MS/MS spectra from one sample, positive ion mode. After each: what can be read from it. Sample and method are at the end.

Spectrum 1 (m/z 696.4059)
strong (>30%): 696.4043 [precursor] 560.3674 447.2753 561.3689 514.3598 220.1503
medium (5-30%): 210.1315 264.1425 [C7H18N7O4+] 232.1136 519.3398 445.2282 377.2306 572.3336 576.3624 391.2162 [C17H29F2N4O4+] 515.3575 504.2991 678.3922 [C37H50F2N7O3+ (loss of H2O)] 590.3391 278.1261 [C9H17FN5O4+] 333.2481 345.1676
Assignment: Best formula C37H51F2N7O4 as [M+H]+; not identified further. Retention time: 2.8 min.

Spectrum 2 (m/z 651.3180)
strong (>30%): 651.3207 [precursor] 605.2753 [C36H37N4O5+ (loss of C2H6O)] 531.2378 [C33H31N4O3+] 549.2511 606.2784 559.2348 [C36H33NO5+•]
medium (5-30%): 550.2488 [C37H32N3O2+] 565.2451 [C33H33N4O5+ (loss of C5H10O)] 560.2306 [C35H32N2O5+•] 532.2390 648.4188 648.3826 636.2943 [C37H40N4O6+•] 515.2372 [C37H29N3+•] 536.2388 577.3007 338.1469 [C16H22N2O6+•] 566.2490 477.2230 [C36H29O+] 210.1326 533.2474 [C37H31N3O+•] 485.2315 [C31H33O5+]
Assignment: Likely formula C38H42N4O6 ([M+H]+, ion C38H43N4O6+). Class: Tetrapyrroles and derivatives. Retention time: 5.2 min.

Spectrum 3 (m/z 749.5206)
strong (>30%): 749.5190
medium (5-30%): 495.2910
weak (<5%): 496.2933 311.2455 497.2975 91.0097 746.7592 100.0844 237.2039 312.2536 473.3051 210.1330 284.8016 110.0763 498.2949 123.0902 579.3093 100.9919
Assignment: No annotation. Retention time: 6.9 min.

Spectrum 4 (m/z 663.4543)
strong (>30%): 495.2625 551.3266 [C34H48O4P+] 496.2680 607.3897 [C38H56O4P+ (loss of C4H8)]
medium (5-30%): 439.1977 552.3304 608.3956 663.4540 [precursor] 553.3306 383.1340 440.2038 497.2656
weak (<5%): 609.3935 661.5330 327.0710 660.5079 441.2007 267.1039
Assignment: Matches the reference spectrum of Tris(2,4-di-tert-butylphenyl)phosphate. Formula C42H63O4P, ion [M+H]+, structure CC(C)(C)c1ccc(OP(=O)(Oc2ccc(C(C)(C)C)cc2C(C)(C)C)Oc2ccc(C(C)(C)C)cc2C(C)(C)C)c(C(C)(C)C)c1. Class: Organic acids and derivatives > Organic phosphoric acids and derivatives. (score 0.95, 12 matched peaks). Retention time: 8.0 min.

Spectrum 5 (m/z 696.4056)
strong (>30%): 696.4051 [precursor] 560.3665 447.2806 561.3700 220.1503
medium (5-30%): 514.3608 232.1155 210.1296 519.3351 264.1433 [C15H18F2N2+•] 504.2981 515.3575 576.3297 448.2836 678.3984 391.2115 401.2720 333.2390 363.2209 [C16H29F2N4O3+] 100.0828 520.3412 406.2478
Assignment: Best formula C37H51F2N7O4 as [M+H]+; not identified further. Retention time: 2.7 min.

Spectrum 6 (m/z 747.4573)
strong (>30%): 288.1475 [C9H20N8OS+•]
medium (5-30%): 289.1505 186.0929 168.0806 300.1692 [C15H20N6O+•] 460.2960 [C29H38N3O2+] 158.0957 [C11H12N+] 491.2720 306.1585 164.0857 [C5H14N3OS+]
weak (<5%): 347.2085 747.4547 [precursor] 729.4440 [C41H58FN8OS+ (loss of H2O)] 278.1629 492.2761 461.3003 290.1539 301.1720 242.1246 730.4489
Assignment: Ion C41H60FN8O2S+; neutral C41H59FN8O2S, RDBE 16; structure open. Retention time: 3.1 min.

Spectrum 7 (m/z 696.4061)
strong (>30%): 560.3666 696.4040 [precursor] 447.2774 220.1516
medium (5-30%): 561.3673 264.1441 [C15H18F2N2+•] 514.3624 210.1309 519.3376 504.3011 333.2434 576.3213 363.2177 391.2134 448.2762 401.2678 377.2321 278.1237 [C12H16N5O3+] 678.3973 232.1146 590.3387 576.3588
Assignment: C37H52F2N7O4+ fits the precursor and fragments; [M+H]+ of C37H51F2N7O4. Structure not assigned. Retention time: 2.7 min.

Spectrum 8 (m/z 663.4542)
strong (>30%): 495.2626 551.3264 [C34H48O4P+] 496.2651 607.3896 [C38H56O4P+ (loss of C4H8)] 439.1979
medium (5-30%): 552.3281 608.3973 [C38H57O4P+•] 663.4543 [precursor] 440.2031 383.1340
weak (<5%): 384.1370 553.3297 497.2745 661.5256 609.3982 660.4915 441.2059
Assignment: Neutral formula C42H63O4P ([M+H]+); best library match Tris(2,4-di-tert-butylphenyl)phosphate, SMILES CC(C)(C)c1ccc(OP(=O)(Oc2ccc(C(C)(C)C)cc2C(C)(C)C)Oc2ccc(C(C)(C)C)cc2C(C)(C)C)c(C(C)(C)C)c1. Compound class: Organic acids and derivatives > Organic phosphoric acids and derivatives. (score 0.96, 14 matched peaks). Retention time: 8.0 min.

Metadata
Source: Moorena bouillonii
Mass spectrometer: impact HD
Extract: dichloromethane-methanol (2:1)
Latitude and longitude as deposited: 5.88 N, 162.10 W
Setting: Palmyra Atoll
Shrimp association: shrimp
Material: cyanobacterial biomass
Project: Moorena bouillonii extracts
MassIVE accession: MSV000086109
